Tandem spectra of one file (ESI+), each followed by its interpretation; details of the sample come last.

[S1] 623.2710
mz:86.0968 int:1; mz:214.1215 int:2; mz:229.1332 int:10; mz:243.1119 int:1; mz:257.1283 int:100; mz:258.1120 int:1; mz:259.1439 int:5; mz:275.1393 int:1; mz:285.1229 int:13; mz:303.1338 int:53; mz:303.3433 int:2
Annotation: Not annotated. It comes off at 6.0 min.

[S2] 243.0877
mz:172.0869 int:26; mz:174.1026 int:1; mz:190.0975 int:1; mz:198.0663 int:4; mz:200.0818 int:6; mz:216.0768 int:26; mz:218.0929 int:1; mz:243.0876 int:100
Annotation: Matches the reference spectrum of lumichrome. Formula C12H10N4O2, ion [M+H]+, structure Cc1cc2nc3nc(O)nc(O)c3nc2cc1C. A positional isomer or stereoisomer could give the same spectrum. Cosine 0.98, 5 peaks. It comes off at 6.1 min.
Assigned peaks: 172.0869 C10H10N3+ (C2HNO2 lost); 198.0663 C11H8N3O+ (CH3NO lost); 200.0818 C11H10N3O+ (HNCO lost); 216.0768 C11H10N3O2+ (HCN lost); 243.0876 C12H11N4O2+ (precursor)

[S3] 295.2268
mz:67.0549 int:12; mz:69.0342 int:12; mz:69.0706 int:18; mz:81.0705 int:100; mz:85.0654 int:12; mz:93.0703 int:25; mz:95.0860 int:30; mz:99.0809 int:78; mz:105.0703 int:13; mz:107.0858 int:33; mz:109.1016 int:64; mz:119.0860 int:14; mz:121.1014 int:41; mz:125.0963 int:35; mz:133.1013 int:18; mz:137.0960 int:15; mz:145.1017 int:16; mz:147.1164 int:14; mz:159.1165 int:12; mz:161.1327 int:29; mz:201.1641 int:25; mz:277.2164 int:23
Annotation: Composition C18H31O3+; not identified further. It comes off at 6.4 min.
Assigned peaks: 67.0549 C5H7+; 69.0342 C4H5O+; 69.0706 C5H9+; 81.0705 C6H9+; 85.0654 C5H9O+; 93.0703 C7H9+; 95.0860 C7H11+; 99.0809 C6H11O+; 105.0703 C8H9+; 107.0858 C8H11+; 109.1016 C8H13+; 119.0860 C9H11+; 121.1014 C9H13+; 125.0963 C8H13O+; 133.1013 C10H13+; 137.0960 C9H13O+; 145.1017 C11H13+; 147.1164 C11H15+; 159.1165 C12H15+; 161.1327 C12H17+; 201.1641 C15H21+ (C3H10O3 lost); 277.2164 C18H29O2+ (H2O lost)

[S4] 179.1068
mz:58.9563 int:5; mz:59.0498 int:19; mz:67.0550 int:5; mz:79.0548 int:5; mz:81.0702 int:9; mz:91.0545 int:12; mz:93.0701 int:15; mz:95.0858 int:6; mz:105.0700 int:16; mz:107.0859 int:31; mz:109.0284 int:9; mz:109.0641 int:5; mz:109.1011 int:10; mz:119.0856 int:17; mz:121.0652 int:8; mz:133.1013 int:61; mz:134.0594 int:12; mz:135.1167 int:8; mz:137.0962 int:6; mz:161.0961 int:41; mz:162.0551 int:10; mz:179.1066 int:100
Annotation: Composition C11H15O2+; not identified further. It comes off at 5.2 min.
Assigned peaks: 59.0498 C3H7O+; 67.0550 C5H7+; 79.0548 C6H7+; 81.0702 C6H9+ (C5H6O2 lost); 91.0545 C7H7+ (C4H8O2 lost); 93.0701 C7H9+ (C4H6O2 lost); 95.0858 C7H11+ (C4H4O2 lost); 105.0700 C8H9+ (C3H6O2 lost); 107.0859 C8H11+ (C3H4O2 lost); 109.0284 C6H5O2+ (C5H10 lost); 109.0641 C7H9O+ (C4H6O lost); 109.1011 C8H13+ (C3H2O2 lost); 119.0856 C9H11+ (C2H4O2 lost); 121.0652 C8H9O+ (C3H6O lost); 133.1013 C10H13+ (CH2O2 lost); 135.1167 C10H15+ (CO2 lost); 137.0962 C9H13O+ (C2H2O lost); 161.0961 C11H13O+ (H2O lost); 179.1066 C11H15O2+ (precursor)

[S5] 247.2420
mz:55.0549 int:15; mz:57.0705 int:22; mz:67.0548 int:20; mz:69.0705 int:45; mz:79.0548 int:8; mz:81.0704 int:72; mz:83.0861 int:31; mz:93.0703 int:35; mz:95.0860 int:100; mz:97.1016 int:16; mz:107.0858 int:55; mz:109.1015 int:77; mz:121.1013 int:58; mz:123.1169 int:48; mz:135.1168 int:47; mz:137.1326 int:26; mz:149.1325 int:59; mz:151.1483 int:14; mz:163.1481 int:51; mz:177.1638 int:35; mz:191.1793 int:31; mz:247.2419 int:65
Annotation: Composition C18H31+; not identified further. It comes off at 6.7 min.
Assigned peaks: 55.0549 C4H7+; 57.0705 C4H9+; 67.0548 C5H7+; 69.0705 C5H9+; 79.0548 C6H7+; 81.0704 C6H9+; 83.0861 C6H11+; 93.0703 C7H9+; 95.0860 C7H11+; 97.1016 C7H13+; 107.0858 C8H11+; 109.1015 C8H13+; 121.1013 C9H13+; 123.1169 C9H15+; 135.1168 C10H15+; 137.1326 C10H17+; 149.1325 C11H17+ (C7H14 lost); 151.1483 C11H19+ (C7H12 lost); 163.1481 C12H19+ (C6H12 lost); 177.1638 C13H21+ (C5H10 lost); 191.1793 C14H23+ (C4H8 lost); 247.2419 C18H31+ (precursor)

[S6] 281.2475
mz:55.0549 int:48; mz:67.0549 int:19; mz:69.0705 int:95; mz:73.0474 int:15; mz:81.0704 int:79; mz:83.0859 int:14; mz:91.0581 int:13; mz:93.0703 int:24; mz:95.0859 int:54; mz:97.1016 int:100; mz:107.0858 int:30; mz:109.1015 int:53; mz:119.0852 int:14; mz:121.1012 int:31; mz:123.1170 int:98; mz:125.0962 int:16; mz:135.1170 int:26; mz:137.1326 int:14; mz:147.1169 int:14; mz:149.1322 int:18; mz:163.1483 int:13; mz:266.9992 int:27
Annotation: Composition C18H33O2+; not identified further. It comes off at 5.6 min.
Assigned peaks: 55.0549 C4H7+; 67.0549 C5H7+; 69.0705 C5H9+; 81.0704 C6H9+; 83.0859 C6H11+; 93.0703 C7H9+; 95.0859 C7H11+; 97.1016 C7H13+; 107.0858 C8H11+; 109.1015 C8H13+; 119.0852 C9H11+; 121.1012 C9H13+; 123.1170 C9H15+; 125.0962 C8H13O+; 135.1170 C10H15+; 137.1326 C10H17+; 147.1169 C11H15+; 149.1322 C11H17+; 163.1483 C12H19+

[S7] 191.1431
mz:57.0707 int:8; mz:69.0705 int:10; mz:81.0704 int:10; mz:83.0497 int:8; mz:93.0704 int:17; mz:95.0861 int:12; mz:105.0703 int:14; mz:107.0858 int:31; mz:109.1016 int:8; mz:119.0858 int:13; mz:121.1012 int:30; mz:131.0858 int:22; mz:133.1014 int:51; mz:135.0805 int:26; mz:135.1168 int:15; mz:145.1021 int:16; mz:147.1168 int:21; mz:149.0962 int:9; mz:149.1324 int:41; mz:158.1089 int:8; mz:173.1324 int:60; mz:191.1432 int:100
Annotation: Composition C13H19O+; not identified further. It comes off at 5.7 min.
Assigned peaks: 57.0707 C4H9+; 69.0705 C5H9+; 81.0704 C6H9+; 83.0497 C5H7O+; 93.0704 C7H9+ (C6H10O lost); 95.0861 C7H11+ (C6H8O lost); 105.0703 C8H9+ (C5H10O lost); 107.0858 C8H11+ (C5H8O lost); 109.1016 C8H13+ (C5H6O lost); 119.0858 C9H11+ (C4H8O lost); 121.1012 C9H13+ (C4H6O lost); 131.0858 C10H11+ (C3H8O lost); 133.1014 C10H13+ (C3H6O lost); 135.0805 C9H11O+ (C4H8 lost); 135.1168 C10H15+ (C3H4O lost); 145.1021 C11H13+ (C2H6O lost); 147.1168 C11H15+ (C2H4O lost); 149.0962 C10H13O+ (C3H6 lost); 149.1324 C11H17+ (C2H2O lost); 158.1089 C12H14+•; 173.1324 C13H17+ (H2O lost); 191.1432 C13H19O+ (precursor)

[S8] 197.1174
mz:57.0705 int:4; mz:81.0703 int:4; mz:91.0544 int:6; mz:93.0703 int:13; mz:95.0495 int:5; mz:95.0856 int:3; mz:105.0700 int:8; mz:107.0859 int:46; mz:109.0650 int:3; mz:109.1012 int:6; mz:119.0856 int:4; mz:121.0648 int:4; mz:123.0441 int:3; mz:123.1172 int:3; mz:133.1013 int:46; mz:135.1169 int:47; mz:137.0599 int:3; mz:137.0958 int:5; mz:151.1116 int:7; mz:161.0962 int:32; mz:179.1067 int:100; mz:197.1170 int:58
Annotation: Loliolide, C11H16O3, [M+H]+, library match (level 2). SMILES C1C(O)CC(C)(C)C2=CC(=O)OC12C. Compound class: Organoheterocyclic compounds > Benzofurans. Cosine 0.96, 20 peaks. It comes off at 5.2 min.
Assigned peaks: 81.0703 C6H9+; 91.0544 C7H7+; 93.0703 C7H9+; 95.0495 C6H7O+; 95.0856 C7H11+; 105.0700 C8H9+ (C3H8O3 lost); 107.0859 C8H11+ (C3H6O3 lost); 109.0650 C7H9O+ (C4H8O2 lost); 109.1012 C8H13+ (C3H4O3 lost); 119.0856 C9H11+ (C2H6O3 lost); 121.0648 C8H9O+ (C3H8O2 lost); 123.0441 C7H7O2+ (C4H10O lost); 123.1172 C9H15+ (C2H2O3 lost); 133.1013 C10H13+ (CH2O2 + H2O lost); 135.1169 C10H15+ (CH2O3 lost); 137.0599 C8H9O2+ (C3H8O lost); 137.0958 C9H13O+ (C2H4O2 lost); 151.1116 C10H15O+ (CH2O2 lost); 161.0962 C11H13O+ (2 H2O lost); 179.1067 C11H15O2+ (H2O lost); 197.1170 C11H17O3+ (precursor)

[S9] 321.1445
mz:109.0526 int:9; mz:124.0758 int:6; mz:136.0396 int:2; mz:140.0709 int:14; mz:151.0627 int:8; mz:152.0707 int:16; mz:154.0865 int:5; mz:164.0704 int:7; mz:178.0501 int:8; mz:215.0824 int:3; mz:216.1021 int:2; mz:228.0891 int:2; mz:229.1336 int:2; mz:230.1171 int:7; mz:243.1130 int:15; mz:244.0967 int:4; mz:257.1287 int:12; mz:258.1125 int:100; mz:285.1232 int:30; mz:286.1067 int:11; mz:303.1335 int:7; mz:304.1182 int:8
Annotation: Composition C16H21N2O5+; not identified further. It comes off at 5.3 min.
Assigned peaks: 124.0758 C7H10NO+; 140.0709 C7H10NO2+; 152.0707 C8H10NO2+; 154.0865 C8H12NO2+; 164.0704 C9H10NO2+; 178.0501 C9H8NO3+; 243.1130 C14H15N2O2+ (C2H6O3 lost); 244.0967 C14H14NO3+ (C2H7NO2 lost); 257.1287 C15H17N2O2+ (CH2O2 + H2O lost); 258.1125 C15H16NO3+ (CH5NO2 lost); 285.1232 C16H17N2O3+ (2 H2O lost); 304.1182 C16H18NO5+ (NH3 lost)

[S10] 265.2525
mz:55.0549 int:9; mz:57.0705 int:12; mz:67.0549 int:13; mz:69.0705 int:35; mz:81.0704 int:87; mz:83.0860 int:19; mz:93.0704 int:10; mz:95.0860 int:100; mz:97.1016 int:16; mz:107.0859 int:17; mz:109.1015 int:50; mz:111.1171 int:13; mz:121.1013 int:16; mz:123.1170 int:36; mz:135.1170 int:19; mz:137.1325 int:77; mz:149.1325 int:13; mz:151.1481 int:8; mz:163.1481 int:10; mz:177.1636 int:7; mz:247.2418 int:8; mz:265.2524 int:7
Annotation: Composition C18H33O+; not identified further. It comes off at 6.7 min.
Assigned peaks: 55.0549 C4H7+; 57.0705 C4H9+; 67.0549 C5H7+; 69.0705 C5H9+; 81.0704 C6H9+; 83.0860 C6H11+; 93.0704 C7H9+; 95.0860 C7H11+; 97.1016 C7H13+; 107.0859 C8H11+; 109.1015 C8H13+; 111.1171 C8H15+; 121.1013 C9H13+; 123.1170 C9H15+; 135.1170 C10H15+; 137.1325 C10H17+; 149.1325 C11H17+; 151.1481 C11H19+; 163.1481 C12H19+; 177.1636 C13H21+ (C5H12O lost); 247.2418 C18H31+ (H2O lost); 265.2524 C18H33O+ (precursor)

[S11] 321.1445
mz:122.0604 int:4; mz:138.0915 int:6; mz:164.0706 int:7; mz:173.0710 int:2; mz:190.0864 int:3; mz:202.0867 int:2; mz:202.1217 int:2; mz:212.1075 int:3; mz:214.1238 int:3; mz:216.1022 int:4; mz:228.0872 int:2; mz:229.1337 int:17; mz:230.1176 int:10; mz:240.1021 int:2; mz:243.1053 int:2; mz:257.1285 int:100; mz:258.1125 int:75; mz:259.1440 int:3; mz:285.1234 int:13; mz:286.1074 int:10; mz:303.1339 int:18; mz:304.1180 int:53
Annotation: Composition C16H21N2O5+; not identified further. It comes off at 6.2 min.
Assigned peaks: 138.0915 C8H12NO+; 164.0706 C9H10NO2+; 229.1337 C14H17N2O+ (C2H4O4 lost); 230.1176 C14H16NO2+ (C2H5NO3 lost); 257.1285 C15H17N2O2+ (CH2O2 + H2O lost); 258.1125 C15H16NO3+ (CH5NO2 lost); 285.1234 C16H17N2O3+ (2 H2O lost); 286.1074 C16H16NO4+ (H2O + NH3 lost); 303.1339 C16H19N2O4+ (H2O lost); 304.1180 C16H18NO5+ (NH3 lost)

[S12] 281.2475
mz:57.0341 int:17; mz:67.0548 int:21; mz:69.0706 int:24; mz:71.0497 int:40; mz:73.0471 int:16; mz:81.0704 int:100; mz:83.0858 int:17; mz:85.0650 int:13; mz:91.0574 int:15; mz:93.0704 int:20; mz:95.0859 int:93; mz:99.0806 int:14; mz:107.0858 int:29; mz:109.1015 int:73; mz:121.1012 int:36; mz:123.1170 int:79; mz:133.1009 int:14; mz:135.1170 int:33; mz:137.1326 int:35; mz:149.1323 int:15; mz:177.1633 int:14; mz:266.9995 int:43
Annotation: Composition C18H33O2+; not identified further. It comes off at 6.5 min.
Assigned peaks: 57.0341 C3H5O+; 67.0548 C5H7+; 69.0706 C5H9+; 71.0497 C4H7O+; 81.0704 C6H9+; 83.0858 C6H11+; 85.0650 C5H9O+; 93.0704 C7H9+; 95.0859 C7H11+; 99.0806 C6H11O+; 107.0858 C8H11+; 109.1015 C8H13+; 121.1012 C9H13+; 123.1170 C9H15+; 133.1009 C10H13+; 135.1170 C10H15+; 137.1326 C10H17+; 149.1323 C11H17+; 177.1633 C13H21+

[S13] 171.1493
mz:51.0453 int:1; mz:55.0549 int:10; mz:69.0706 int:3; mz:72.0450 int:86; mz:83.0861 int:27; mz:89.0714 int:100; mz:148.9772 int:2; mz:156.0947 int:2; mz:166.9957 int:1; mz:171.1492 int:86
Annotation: Likely formula C9H18N2O ([M+H]+, ion C9H19N2O+). It comes off at 4.9 min.
Assigned peaks: 55.0549 C4H7+; 72.0450 C3H6NO+ (C6H13N lost); 83.0861 C6H11+ (C3H8N2O lost); 89.0714 C3H9N2O+ (C6H10 lost); 171.1492 C9H19N2O+ (precursor)
Ranked candidates for C9H18N2O [M+H]+: 3-Cyclohexyl-1,1-dimethylurea, CN(C)C(=O)NC1CCCCC1 (0.28); other (0.72)

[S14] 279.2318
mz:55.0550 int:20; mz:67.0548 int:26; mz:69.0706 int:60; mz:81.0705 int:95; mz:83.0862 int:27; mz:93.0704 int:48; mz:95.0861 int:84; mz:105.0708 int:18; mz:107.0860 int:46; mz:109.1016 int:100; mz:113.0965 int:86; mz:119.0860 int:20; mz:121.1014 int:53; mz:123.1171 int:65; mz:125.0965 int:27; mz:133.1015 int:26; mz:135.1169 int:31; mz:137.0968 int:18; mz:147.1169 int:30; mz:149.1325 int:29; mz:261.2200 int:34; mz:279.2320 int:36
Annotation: Composition C18H31O2+; not identified further. It comes off at 6.2 min.
Assigned peaks: 55.0550 C4H7+; 67.0548 C5H7+; 69.0706 C5H9+; 81.0705 C6H9+; 83.0862 C6H11+; 93.0704 C7H9+; 95.0861 C7H11+; 105.0708 C8H9+; 107.0860 C8H11+; 109.1016 C8H13+; 113.0965 C7H13O+; 119.0860 C9H11+; 121.1014 C9H13+; 123.1171 C9H15+; 125.0965 C8H13O+; 133.1015 C10H13+; 135.1169 C10H15+; 137.0968 C9H13O+; 147.1169 C11H15+; 149.1325 C11H17+; 279.2320 C18H31O2+ (precursor)

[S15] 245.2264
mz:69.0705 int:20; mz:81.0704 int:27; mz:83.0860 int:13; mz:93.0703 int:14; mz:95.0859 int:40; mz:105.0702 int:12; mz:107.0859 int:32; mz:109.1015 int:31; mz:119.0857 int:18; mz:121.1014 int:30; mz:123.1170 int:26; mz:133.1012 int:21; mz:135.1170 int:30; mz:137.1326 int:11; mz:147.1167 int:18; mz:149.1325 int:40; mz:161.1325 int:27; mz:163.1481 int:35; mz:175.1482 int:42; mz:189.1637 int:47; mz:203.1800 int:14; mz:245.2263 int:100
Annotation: Composition C18H29+; not identified further. It comes off at 6.8 min.
Assigned peaks: 69.0705 C5H9+; 81.0704 C6H9+; 83.0860 C6H11+; 93.0703 C7H9+; 95.0859 C7H11+; 105.0702 C8H9+; 107.0859 C8H11+; 109.1015 C8H13+; 119.0857 C9H11+; 121.1014 C9H13+; 123.1170 C9H15+; 133.1012 C10H13+; 135.1170 C10H15+; 137.1326 C10H17+; 147.1167 C11H15+ (C7H14 lost); 149.1325 C11H17+ (C7H12 lost); 161.1325 C12H17+ (C6H12 lost); 163.1481 C12H19+ (C6H10 lost); 175.1482 C13H19+ (C5H10 lost); 189.1637 C14H21+ (C4H8 lost); 203.1800 C15H23+ (C3H6 lost); 245.2263 C18H29+ (precursor)

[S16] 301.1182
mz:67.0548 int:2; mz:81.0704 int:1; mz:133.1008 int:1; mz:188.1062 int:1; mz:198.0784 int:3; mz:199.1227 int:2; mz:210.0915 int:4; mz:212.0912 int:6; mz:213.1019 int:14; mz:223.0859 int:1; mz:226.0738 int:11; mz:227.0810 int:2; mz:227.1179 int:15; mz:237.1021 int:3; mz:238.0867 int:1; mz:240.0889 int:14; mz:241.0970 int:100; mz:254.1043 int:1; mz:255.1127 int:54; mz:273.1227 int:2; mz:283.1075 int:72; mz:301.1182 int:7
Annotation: Likely formula C16H16N2O4 ([M+H]+, ion C16H17N2O4+). It comes off at 6.1 min.
Assigned peaks: 210.0915 C14H12NO+ (C2H5NO3 lost); 213.1019 C13H13N2O+ (C3H4O3 lost); 226.0738 C13H10N2O2+•; 227.1179 C14H15N2O+ (C2H2O3 lost); 241.0970 C14H13N2O2+ (C2H4O2 lost); 255.1127 C15H15N2O2+ (CH2O2 lost); 283.1075 C16H15N2O3+ (H2O lost); 301.1182 C16H17N2O4+ (precursor)
Ranked candidates for C16H16N2O4 [M+H]+: C=CC1=C(C)C(=CC2=NC(=O)C(CCC(=O)O)=C2C)NC1=O (0.14); other (0.86)

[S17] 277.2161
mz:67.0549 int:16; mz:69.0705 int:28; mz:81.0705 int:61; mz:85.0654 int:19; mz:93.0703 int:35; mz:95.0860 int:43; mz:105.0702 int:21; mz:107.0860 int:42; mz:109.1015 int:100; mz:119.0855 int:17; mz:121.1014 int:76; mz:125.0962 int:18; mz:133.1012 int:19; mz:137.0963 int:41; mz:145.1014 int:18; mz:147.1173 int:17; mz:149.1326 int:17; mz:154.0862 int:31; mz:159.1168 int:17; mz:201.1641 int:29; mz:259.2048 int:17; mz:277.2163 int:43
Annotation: Composition C18H29O2+; not identified further. It comes off at 6.4 min.
Assigned peaks: 67.0549 C5H7+; 69.0705 C5H9+; 81.0705 C6H9+; 85.0654 C5H9O+; 93.0703 C7H9+; 95.0860 C7H11+; 105.0702 C8H9+; 107.0860 C8H11+; 109.1015 C8H13+; 119.0855 C9H11+; 121.1014 C9H13+; 125.0962 C8H13O+; 133.1012 C10H13+; 137.0963 C9H13O+; 145.1014 C11H13+; 147.1173 C11H15+; 149.1326 C11H17+; 159.1168 C12H15+; 201.1641 C15H21+ (C3H8O2 lost); 277.2163 C18H29O2+ (precursor)

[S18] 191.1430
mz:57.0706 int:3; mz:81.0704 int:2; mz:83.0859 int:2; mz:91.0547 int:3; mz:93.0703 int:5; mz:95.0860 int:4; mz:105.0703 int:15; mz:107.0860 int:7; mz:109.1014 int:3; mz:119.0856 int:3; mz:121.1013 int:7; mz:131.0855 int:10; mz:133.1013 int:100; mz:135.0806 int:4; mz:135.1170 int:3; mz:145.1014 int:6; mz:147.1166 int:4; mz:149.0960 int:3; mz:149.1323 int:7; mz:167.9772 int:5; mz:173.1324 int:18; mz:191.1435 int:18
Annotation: Composition C13H19O+; not identified further. It comes off at 6.4 min.
Assigned peaks: 93.0703 C7H9+ (C6H10O lost); 105.0703 C8H9+ (C5H10O lost); 107.0860 C8H11+ (C5H8O lost); 121.1013 C9H13+ (C4H6O lost); 131.0855 C10H11+ (C3H8O lost); 133.1013 C10H13+ (C3H6O lost); 135.0806 C9H11O+ (C4H8 lost); 145.1014 C11H13+ (C2H6O lost); 147.1166 C11H15+ (C2H4O lost); 149.1323 C11H17+ (C2H2O lost); 173.1324 C13H17+ (H2O lost); 191.1435 C13H19O+ (precursor)

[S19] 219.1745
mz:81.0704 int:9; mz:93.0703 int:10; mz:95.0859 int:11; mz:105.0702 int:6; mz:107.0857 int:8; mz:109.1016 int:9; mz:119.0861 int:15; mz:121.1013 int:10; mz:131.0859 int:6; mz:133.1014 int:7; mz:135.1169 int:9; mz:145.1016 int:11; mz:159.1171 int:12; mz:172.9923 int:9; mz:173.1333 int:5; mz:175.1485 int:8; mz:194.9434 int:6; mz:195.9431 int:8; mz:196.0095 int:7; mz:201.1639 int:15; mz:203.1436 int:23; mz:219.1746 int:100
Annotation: Level 4: C15H23O+. It comes off at 5.0 min.
Assigned peaks: 81.0704 C6H9+; 93.0703 C7H9+; 95.0859 C7H11+; 105.0702 C8H9+; 107.0857 C8H11+; 109.1016 C8H13+; 119.0861 C9H11+; 121.1013 C9H13+ (C6H10O lost); 131.0859 C10H11+ (C5H12O lost); 133.1014 C10H13+ (C5H10O lost); 135.1169 C10H15+ (C5H8O lost); 145.1016 C11H13+ (C4H10O lost); 159.1171 C12H15+ (C3H8O lost); 173.1333 C13H17+ (C2H6O lost); 175.1485 C13H19+ (C2H4O lost); 201.1639 C15H21+ (H2O lost); 203.1436 C14H19O+ (CH4 lost); 219.1746 C15H23O+ (precursor)

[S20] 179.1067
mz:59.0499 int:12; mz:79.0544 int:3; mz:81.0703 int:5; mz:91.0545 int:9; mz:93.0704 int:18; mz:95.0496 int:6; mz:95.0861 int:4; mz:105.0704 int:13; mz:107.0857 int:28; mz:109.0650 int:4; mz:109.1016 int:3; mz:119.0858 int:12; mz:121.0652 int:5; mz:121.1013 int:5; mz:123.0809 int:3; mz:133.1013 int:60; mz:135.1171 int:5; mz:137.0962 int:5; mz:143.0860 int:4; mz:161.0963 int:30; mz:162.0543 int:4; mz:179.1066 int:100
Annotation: Composition C11H15O2+; not identified further. It comes off at 5.7 min.
Assigned peaks: 59.0499 C3H7O+; 79.0544 C6H7+; 81.0703 C6H9+ (C5H6O2 lost); 91.0545 C7H7+ (C4H8O2 lost); 93.0704 C7H9+ (C4H6O2 lost); 95.0496 C6H7O+ (C5H8O lost); 95.0861 C7H11+ (C4H4O2 lost); 105.0704 C8H9+ (C3H6O2 lost); 107.0857 C8H11+ (C3H4O2 lost); 109.0650 C7H9O+ (C4H6O lost); 109.1016 C8H13+ (C3H2O2 lost); 119.0858 C9H11+ (C2H4O2 lost); 121.0652 C8H9O+ (C3H6O lost); 121.1013 C9H13+ (C2H2O2 lost); 123.0809 C8H11O+ (C3H4O lost); 133.1013 C10H13+ (CH2O2 lost); 135.1171 C10H15+ (CO2 lost); 137.0962 C9H13O+ (C2H2O lost); 143.0860 C11H11+ (2 H2O lost); 161.0963 C11H13O+ (H2O lost); 179.1066 C11H15O2+ (precursor)

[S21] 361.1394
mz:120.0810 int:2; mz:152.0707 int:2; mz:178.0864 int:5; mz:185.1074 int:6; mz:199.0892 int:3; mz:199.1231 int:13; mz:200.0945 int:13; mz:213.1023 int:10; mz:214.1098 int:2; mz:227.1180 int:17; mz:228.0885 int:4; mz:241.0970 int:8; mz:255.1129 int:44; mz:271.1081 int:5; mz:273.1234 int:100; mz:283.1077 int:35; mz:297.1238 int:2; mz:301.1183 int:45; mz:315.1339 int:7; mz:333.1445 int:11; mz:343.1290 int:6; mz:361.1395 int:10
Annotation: Likely formula C18H20N2O6 ([M+H]+, ion C18H21N2O6+). It comes off at 5.3 min.
Assigned peaks: 178.0864 C10H12NO2+; 185.1074 C12H13N2+; 199.1231 C13H15N2+; 200.0945 C12H12N2O+•; 213.1023 C13H13N2O+; 227.1180 C14H15N2O+; 241.0970 C14H13N2O2+; 255.1129 C15H15N2O2+; 271.1081 C15H15N2O3+ (C3H6O3 lost); 273.1234 C15H17N2O3+ (C3H4O3 lost); 283.1077 C16H15N2O3+ (C2H6O3 lost); 301.1183 C16H17N2O4+ (C2H4O2 lost); 315.1339 C17H19N2O4+ (CH2O2 lost); 333.1445 C17H21N2O5+ (CO lost); 343.1290 C18H19N2O5+ (H2O lost); 361.1395 C18H21N2O6+ (precursor)
Ranked candidates for C18H20N2O6 [M+H]+: CC1=C(CCC(=O)O)C(=Cc2[nH]c(C=O)c(C)c2CCC(=O)O)NC1=O (in silico) (0.09); Cc1c(-c2[nH]c(C=O)c(CCC(=O)O)c2C)[nH]c(C=O)c1CCC(=O)O (in silico) (0.03); Cc1c(C=O)[nH]c(-c2[nH]c(C=O)c(C)c2CCC(=O)O)c1CCC(=O)O (in silico) (0.03); other (0.85)

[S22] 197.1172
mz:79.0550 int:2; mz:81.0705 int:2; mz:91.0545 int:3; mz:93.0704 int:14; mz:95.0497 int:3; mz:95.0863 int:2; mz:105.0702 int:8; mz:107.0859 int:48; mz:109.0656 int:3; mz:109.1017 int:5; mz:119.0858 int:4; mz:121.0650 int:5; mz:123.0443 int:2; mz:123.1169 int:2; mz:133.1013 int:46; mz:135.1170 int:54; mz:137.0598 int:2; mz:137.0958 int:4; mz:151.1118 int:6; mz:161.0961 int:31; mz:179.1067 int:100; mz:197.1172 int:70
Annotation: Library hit: Loliolide; C11H16O3; [M+H]+; CC1(C)CC(O)CC2(C)OC(=O)C=C12. Class: Organoheterocyclic compounds > Benzofurans. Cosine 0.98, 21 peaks. It comes off at 5.7 min.
Assigned peaks: 79.0550 C6H7+; 81.0705 C6H9+; 91.0545 C7H7+; 93.0704 C7H9+; 95.0497 C6H7O+; 95.0863 C7H11+; 105.0702 C8H9+ (C3H8O3 lost); 107.0859 C8H11+ (C3H6O3 lost); 109.0656 C7H9O+ (C4H8O2 lost); 109.1017 C8H13+ (C3H4O3 lost); 119.0858 C9H11+ (C2H6O3 lost); 121.0650 C8H9O+ (C3H8O2 lost); 123.0443 C7H7O2+ (C4H10O lost); 123.1169 C9H15+ (C2H2O3 lost); 133.1013 C10H13+ (CH2O2 + H2O lost); 135.1170 C10H15+ (CH2O3 lost); 137.0598 C8H9O2+ (C3H8O lost); 137.0958 C9H13O+ (C2H4O2 lost); 151.1118 C10H15O+ (CH2O2 lost); 161.0961 C11H13O+ (2 H2O lost); 179.1067 C11H15O2+ (H2O lost); 197.1172 C11H17O3+ (precursor)

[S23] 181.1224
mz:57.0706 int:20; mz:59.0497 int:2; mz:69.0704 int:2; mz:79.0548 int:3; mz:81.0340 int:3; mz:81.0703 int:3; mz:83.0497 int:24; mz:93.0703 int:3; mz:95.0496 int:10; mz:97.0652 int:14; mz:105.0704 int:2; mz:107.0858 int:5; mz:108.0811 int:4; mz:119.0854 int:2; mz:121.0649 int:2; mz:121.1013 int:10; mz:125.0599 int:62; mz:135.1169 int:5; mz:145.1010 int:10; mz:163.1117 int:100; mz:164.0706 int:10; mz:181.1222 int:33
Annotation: Likely formula C11H16O2 ([M+H]+, ion C11H17O2+). It comes off at 4.8 min.
Assigned peaks: 57.0706 C4H9+; 83.0497 C5H7O+ (C6H10O lost); 95.0496 C6H7O+ (C5H10O lost); 97.0652 C6H9O+ (C5H8O lost); 107.0858 C8H11+ (C3H6O2 lost); 121.1013 C9H13+ (C2H4O2 lost); 125.0599 C7H9O2+ (C4H8 lost); 135.1169 C10H15+ (CH2O2 lost); 145.1010 C11H13+ (2 H2O lost); 163.1117 C11H15O+ (H2O lost); 181.1222 C11H17O2+ (precursor)
Ranked candidates for C11H16O2 [M+H]+: 3-methyl-1-(7-oxabicyclo[2.2.1]heptan-2-yl)but-2-en-1-one, CC(C)=CC(=O)C1CC2CCC1O2 (0.10); 2,2-dimethyl-5,6,7,8-tetrahydro-3H-chromen-4-one, CC1(C)CC(=O)C2=C(CCCC2)O1 (0.06); CC(C)=CC(=O)CC1CCCC1=O (in silico) (0.03); other (0.81)

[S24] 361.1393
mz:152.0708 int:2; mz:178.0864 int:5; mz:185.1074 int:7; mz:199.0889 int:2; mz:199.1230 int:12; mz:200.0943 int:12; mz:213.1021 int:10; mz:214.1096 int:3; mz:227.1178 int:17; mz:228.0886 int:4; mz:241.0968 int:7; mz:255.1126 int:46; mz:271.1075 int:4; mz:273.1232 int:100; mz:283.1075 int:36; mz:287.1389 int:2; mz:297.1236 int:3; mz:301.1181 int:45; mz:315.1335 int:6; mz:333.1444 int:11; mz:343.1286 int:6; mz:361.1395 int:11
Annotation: Likely formula C18H20N2O6 ([M+H]+, ion C18H21N2O6+). It comes off at 6.4 min.
Assigned peaks: 178.0864 C10H12NO2+; 185.1074 C12H13N2+; 199.1230 C13H15N2+; 200.0943 C12H12N2O+•; 213.1021 C13H13N2O+; 227.1178 C14H15N2O+; 241.0968 C14H13N2O2+; 255.1126 C15H15N2O2+; 273.1232 C15H17N2O3+ (C3H4O3 lost); 283.1075 C16H15N2O3+ (C2H6O3 lost); 301.1181 C16H17N2O4+ (C2H4O2 lost); 361.1395 C18H21N2O6+ (precursor)
Ranked candidates for C18H20N2O6 [M+H]+: CC1=C(CCC(=O)O)C(=Cc2[nH]c(C=O)c(C)c2CCC(=O)O)NC1=O (in silico) (0.09); Cc1c(-c2[nH]c(C=O)c(CCC(=O)O)c2C)[nH]c(C=O)c1CCC(=O)O (in silico) (0.03); Cc1c(C=O)[nH]c(-c2[nH]c(C=O)c(C)c2CCC(=O)O)c1CCC(=O)O (in silico) (0.03); other (0.85)

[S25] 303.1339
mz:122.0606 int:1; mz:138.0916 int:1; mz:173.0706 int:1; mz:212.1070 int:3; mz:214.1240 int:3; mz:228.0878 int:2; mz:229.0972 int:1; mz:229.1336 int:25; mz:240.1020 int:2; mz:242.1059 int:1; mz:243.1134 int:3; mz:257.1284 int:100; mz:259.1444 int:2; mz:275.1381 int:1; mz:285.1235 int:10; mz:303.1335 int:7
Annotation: Composition C16H19N2O4+; not identified further. It comes off at 6.4 min.
Assigned peaks: 229.1336 C14H17N2O+ (C2H2O3 lost); 257.1284 C15H17N2O2+ (CH2O2 lost); 285.1235 C16H17N2O3+ (H2O lost); 303.1335 C16H19N2O4+ (precursor)

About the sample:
Organism: Fischerella muscicola PCC 7414
MS platform: Q Exactive HF
Setting: shaking flask culture
Extract: solid phase extraction
Material: culture supernatant
Project: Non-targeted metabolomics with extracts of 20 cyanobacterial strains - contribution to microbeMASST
Keywords: Cyanobacteria, Non-targeted metabolomics
